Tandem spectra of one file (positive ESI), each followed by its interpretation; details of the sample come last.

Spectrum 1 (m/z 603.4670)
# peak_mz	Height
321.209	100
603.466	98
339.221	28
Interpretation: No confident match or formula. RT 146 s.

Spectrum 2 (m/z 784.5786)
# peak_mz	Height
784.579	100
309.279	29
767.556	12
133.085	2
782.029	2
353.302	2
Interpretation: Likely formula C40H78O13 ([M+NH4]+, ion C40H82NO13+). Confidence 0.91. RT 164 s.
Structure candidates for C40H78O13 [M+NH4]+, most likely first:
- 0.18 CCCCCCCCC=CCCCCCCCC(=O)OCCOCCOCCOCCOCCOCCOCCOCCOCCOCCOCCO (in silico)
- 0.82 something else

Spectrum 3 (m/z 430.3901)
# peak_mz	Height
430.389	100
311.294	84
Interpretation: Ion formula C25H52NO4+; adduct and structure open. Confidence 0.97. RT 169 s.

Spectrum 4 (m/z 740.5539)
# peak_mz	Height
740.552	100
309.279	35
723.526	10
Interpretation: Likely formula C38H74O12 ([M+NH4]+, ion C38H78NO12+). Likely class: Fatty Acyls. Confidence 0.97. RT 172 s.
Structure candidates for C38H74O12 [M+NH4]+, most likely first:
- 0.19 CCCCCCCCC=CCCCCCCCC(=O)OCCOCCOCCOCCOCCOCCOCCOCCOCCOCCO (in silico)
- 0.81 something else

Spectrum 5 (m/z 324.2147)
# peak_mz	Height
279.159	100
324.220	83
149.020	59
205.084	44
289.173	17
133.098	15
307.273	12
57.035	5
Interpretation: Not annotated. RT 176 s.

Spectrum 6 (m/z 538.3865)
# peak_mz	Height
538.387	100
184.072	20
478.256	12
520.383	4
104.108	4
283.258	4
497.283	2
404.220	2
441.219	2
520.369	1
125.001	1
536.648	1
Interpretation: [M+H]+ of LPC 19:0, C27H56NO7P (rule-based lipid annotation). RT 177 s.

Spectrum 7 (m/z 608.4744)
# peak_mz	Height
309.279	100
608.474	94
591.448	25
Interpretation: Likely formula C32H62O9 ([M+NH4]+, ion C32H66NO9+). Likely class: Fatty Acyls. Confidence 1.00. RT 177 s.
Structure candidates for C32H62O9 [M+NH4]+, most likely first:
- 0.16 CCCCCCCCC=CCCCCCCCC(=O)OCCOCCOCCOCCOCCOCCOCCO (in silico)
- 0.84 something else

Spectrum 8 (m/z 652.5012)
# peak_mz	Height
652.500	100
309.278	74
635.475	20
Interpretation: Likely formula C34H66O10 ([M+NH4]+, ion C34H70NO10+). Confidence 0.99. RT 177 s.
Structure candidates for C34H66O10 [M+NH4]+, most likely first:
- 0.46 CCCCCCCCC=CCCCCCCCC(=O)OCCOCCOCCOCCOCCOCCOCCOCCO
- 0.54 something else

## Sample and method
Species: Homo sapiens
Time: 24 h
Medium: delipidated serum DMEM
Dose: 200 uM
Method: QTOF positive mode
Material: cells
Genotype: empty vector
Treatment: oleic acid
Strain: Huh7 Lok cell line
Study: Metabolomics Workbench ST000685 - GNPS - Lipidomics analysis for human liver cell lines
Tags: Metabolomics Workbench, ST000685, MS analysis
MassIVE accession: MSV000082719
